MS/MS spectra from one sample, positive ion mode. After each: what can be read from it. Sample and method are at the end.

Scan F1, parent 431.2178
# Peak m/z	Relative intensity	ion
106.065	770	C7H8N+
132.044	1000	C8H6NO+
150.055	46	C8H8NO2+
225.102	316	C14H13N2O+
269.092	490	C15H13N2O3+
Call: Likely formula C23H30N2O6 ([M+H]+, ion C23H31N2O6+). Likely class: Benzene and substituted derivatives. Estimated probability 0.98. RT = 7.5 min.
Structure candidates for C23H30N2O6 [M+H]+, most likely first: 0.21 O=C(Nc1ccc(Cc2ccc(NC(=O)OCCCCO)cc2)cc1)OCCCCO | 0.79 something else

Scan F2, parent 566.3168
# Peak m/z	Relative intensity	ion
83.049	41	C5H7O+
101.060	161	C5H9O2+
111.044	349	C6H7O2+
129.055	498
147.065	416
183.102	141	C10H15O3+
201.112	1000	C10H17O4+
329.160	253	C16H25O7+
347.170	57	C16H27O8+
401.217	122	C20H33O8+
Call: Likely formula C26H44O12 ([M+NH4]+, ion C26H48NO12+). Estimated probability 0.97. RT = 7.5 min

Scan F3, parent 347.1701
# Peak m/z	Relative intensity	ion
83.049	78	C5H7O+
101.060	416	C5H9O2+
111.044	685	C6H7O2+
129.055	808
147.065	509
183.102	169	C10H15O3+
201.112	1000	C10H17O4+
Call: Composition C16H27O8+; not identified further. Estimated probability 1.00. RT = 7.6 min

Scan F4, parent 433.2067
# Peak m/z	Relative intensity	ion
83.049	78	C5H7O+
111.044	157	C6H7O2+
127.075	51	C7H11O2+
129.055	43
155.070	1000	C8H11O3+
173.081	203	C8H13O4+
217.107	144	C10H17O5+
389.181	84	C18H29O9+ (C2H4O lost)
433.207	269	C20H33O10+ precursor
Call: Composition C20H33O10+; not identified further. Likely class: Carboxylic acids and derivatives. Estimated probability 0.94. RT = 7.6 min

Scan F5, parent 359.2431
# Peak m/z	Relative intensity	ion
79.054	87	C6H7+
81.070	272	C6H9+
93.070	153	C7H9+
95.049	320	C6H7O+
95.086	130	C7H11+
97.065	117	C6H9O+
99.081	222	C6H11O+
107.086	131	C8H11+
109.065	402	C7H9O+
119.086	93	C9H11+
121.065	144	C8H9O+
121.101	264	C9H13+
123.080	520	C8H11O+
125.096	93	C8H13O+
127.075	284	C7H11O2+
131.086	138	C10H11+
133.101	100	C10H13+
135.081	114	C9H11O+
139.112	214	C9H15O+
145.101	116	C11H13+
149.096	170	C10H13O+
150.055	134
153.091	105	C9H13O2+
159.117	182	C12H15+
161.096	97	C11H13O+
163.112	92	C11H15O+
177.127	200	C12H17O+
201.128	125
219.138	191
221.154	149
251.164	375
255.175	101	C18H23O+
273.185	329	C18H25O2+ (CH10O4 lost)
291.196	1000	C18H27O3+ (CH8O3 lost)
305.211	316	C19H29O3+ (3 H2O lost)
323.222	139	C19H31O4+ (2 H2O lost)
Call: Likely formula C19H34O6 ([M+H]+, ion C19H35O6+). Likely class: Fatty Acyls. Estimated probability 0.97. RT = 7.7 min

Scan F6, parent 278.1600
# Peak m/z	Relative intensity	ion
83.049	94	C5H7O+
97.065	64	C6H9O+
101.060	1000	C5H9O2+
111.044	651	C6H7O2+
115.075	366	C6H11O2+
129.054	274
143.070	521	C7H11O3+
147.065	43
161.081	434	C7H13O4+
229.107	83	C11H17O5+ (CH7NO lost)
247.118	217	C11H19O6+ (CH5N lost)
261.133	66	C12H21O6+ (NH3 lost)
Call: Composition C12H24NO6+; not identified further. Likely class: Fatty Acyls. Estimated probability 1.00. RT = 7.8 min

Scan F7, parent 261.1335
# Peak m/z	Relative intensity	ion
83.049	173	C5H7O+
97.065	93	C6H9O+
101.060	1000	C5H9O2+
111.044	831	C6H7O2+
115.075	576	C6H11O2+
129.055	425
143.070	378	C7H11O3+
147.065	48
161.081	301	C7H13O4+
247.118	40	C11H19O6+ (CH2 lost)
Call: Likely formula C12H20O6 ([M+H]+, ion C12H21O6+). Estimated probability 0.90. RT = 7.8 min

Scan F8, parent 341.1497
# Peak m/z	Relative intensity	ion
106.065	308	C7H8N+
132.044	569	C8H6NO+
150.055	1000	C8H8NO2+
160.112	60	C11H14N+
341.150	408	C19H21N2O4+ precursor
Call: Likely formula C19H20N2O4 ([M+H]+, ion C19H21N2O4+). Likely class: Benzene and substituted derivatives. Estimated probability 0.76. RT = 7.8 min

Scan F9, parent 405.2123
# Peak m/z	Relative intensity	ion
83.049	52	C5H7O+
101.060	66	C5H9O2+
111.044	208	C6H7O2+
129.055	66
143.070	58	C7H11O3+
155.070	467	C8H11O3+
173.081	449	C8H13O4+
187.097	1000	C9H15O4+
245.139	219	C12H21O5+
Call: Likely formula C19H32O9 ([M+H]+, ion C19H33O9+). Estimated probability 0.97. RT = 7.9 min

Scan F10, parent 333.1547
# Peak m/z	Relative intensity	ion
81.070	42	C6H9+
83.049	85	C5H7O+
93.070	41	C7H9+
95.086	41	C7H11+
101.060	55	C5H9O2+
107.086	52	C8H11+
109.065	43	C7H9O+
109.102	42	C8H13+
111.044	195	C6H7O2+
115.075	71	C6H11O2+
121.101	47	C9H13+
129.055	90
133.102	45	C10H13+
143.070	44	C7H11O3+
155.071	290	C8H11O3+
157.102	48	C12H13+
159.117	42	C12H15+
161.081	43	C7H13O4+
171.117	47	C13H15+
173.081	1000	C8H13O4+
187.097	569	C9H15O4+
269.154	47
287.165	56
297.185	42
315.159	67
315.196	56
Call: Likely formula C15H24O8 ([M+H]+, ion C15H25O8+). Likely class: Carboxylic acids and derivatives. Estimated probability 0.94. RT = 7.9 min

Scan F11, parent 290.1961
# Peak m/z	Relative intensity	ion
101.060	162	C5H9O2+
111.044	377	C6H7O2+
129.055	413
147.065	188
183.102	431
201.112	1000	C10H17O4+ (C4H11NO lost)
Call: Composition C14H28NO5+; not identified further. Estimated probability 1.00. RT = 8.0 min

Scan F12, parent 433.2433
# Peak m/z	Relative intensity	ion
83.049	82	C5H7O+
101.060	428	C5H9O2+
111.044	729	C6H7O2+
129.055	1000
147.065	913
155.071	48	C8H11O3+
183.102	150	C10H15O3+
201.112	925	C10H17O4+
215.128	281	C11H19O4+
329.160	43	C16H25O7+
Call: Composition C21H37O9+; not identified further. Estimated probability 0.96. RT = 8.0 min

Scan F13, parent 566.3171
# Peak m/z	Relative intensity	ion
101.060	156	C5H9O2+
111.044	326	C6H7O2+
129.055	493
147.065	395
183.102	142	C10H15O3+
201.112	1000	C10H17O4+
329.160	256	C16H25O7+
347.170	65	C16H27O8+
401.217	146	C20H33O8+
Call: Likely formula C26H44O12 ([M+NH4]+, ion C26H48NO12+). Estimated probability 0.97. RT = 8.0 min

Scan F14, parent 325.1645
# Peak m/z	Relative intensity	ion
83.049	162	C5H7O+
97.065	99	C6H9O+
101.060	65	C5H9O2+
111.044	1000	C6H7O2+
115.075	411	C6H11O2+
129.055	499
143.070	576	C7H11O3+
147.065	45
161.081	526	C7H13O4+
183.102	162	C10H15O3+
215.128	541	C11H19O4+
Call: Tentative composition C17H25O6+. Estimated probability 0.77. RT = 8.1 min

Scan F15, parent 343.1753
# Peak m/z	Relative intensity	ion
83.049	166	C5H7O+
97.065	90	C6H9O+
101.060	51	C5H9O2+
111.044	1000	C6H7O2+
115.075	395	C6H11O2+
129.055	268
143.070	591	C7H11O3+
161.081	291	C7H13O4+
183.102	144	C10H15O3+
215.128	377	C11H19O4+
Call: Composition C17H27O7+; not identified further. Estimated probability 0.98. RT = 8.1 min

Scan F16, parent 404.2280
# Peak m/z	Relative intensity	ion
81.070	60	C6H9+
83.049	75	C5H7O+
93.070	68	C7H9+
95.049	120	C6H7O+
95.086	83	C7H11+
97.065	61	C6H9O+
99.044	45	C5H7O2+
101.060	85	C5H9O2+
107.086	67	C8H11+
109.065	80	C7H9O+
111.044	557	C6H7O2+
115.076	154	C6H11O2+
119.086	51	C9H11+
123.080	93	C8H11O+
129.055	348
133.101	58	C10H13+
143.070	627	C7H11O3+
147.065	137
151.076	72	C9H11O2+
153.091	56	C9H13O2+
155.071	182	C8H11O3+
161.081	672	C7H13O4+
169.086	125	C9H13O3+
169.122	77	C10H17O2+
173.081	54	C8H13O4+
177.127	48	C12H17O+
183.102	145	C10H15O3+
193.081	62
201.112	282	C10H17O4+
215.128	1000	C11H19O4+
233.138	51	C11H21O5+
291.196	82	C18H27O3+
305.212	60
323.223	61
369.170	56
387.183	72
Call: Tentative composition C19H34NO8+. This ion alone may not settle the call. Estimated probability 0.83. RT = 8.1 min

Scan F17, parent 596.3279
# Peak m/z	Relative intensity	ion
75.044	57	C3H7O2+
83.049	64	C5H7O+
89.060	108	C4H9O2+
101.060	140	C5H9O2+
111.044	541	C6H7O2+
115.075	115	C6H11O2+
129.055	376
133.086	56	C6H13O3+
143.070	563	C7H11O3+
147.065	156
161.081	648	C7H13O4+
183.102	165	C10H15O3+
201.112	407	C10H17O4+
215.128	1000	C11H19O4+
233.139	81	C11H21O5+
329.160	61	C16H25O7+
343.177	42
361.186	345	C17H29O8+
Call: Likely formula C27H46O13 ([M+NH4]+, ion C27H50NO13+). Estimated probability 0.99. RT = 8.1 min

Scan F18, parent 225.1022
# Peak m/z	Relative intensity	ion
105.034	58	C7H5O+
106.065	333	C7H8N+
132.044	1000	C8H6NO+ (C6H7N lost)
149.060	143
207.158	61
225.103	222	C14H13N2O+ precursor
Call: Composition C14H13N2O+; not identified further. Estimated probability 1.00. RT = 8.1 min

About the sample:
Source given for the study: environmental samples
Mass spectrometer: Q Exactive
Study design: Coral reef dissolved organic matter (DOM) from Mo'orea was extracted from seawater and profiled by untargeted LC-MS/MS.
Method: Q Exactive LC-MS/MS, PPL extract
Material: seawater DOM (PPL extract)
Setting: coral reef, Mo'orea
Project: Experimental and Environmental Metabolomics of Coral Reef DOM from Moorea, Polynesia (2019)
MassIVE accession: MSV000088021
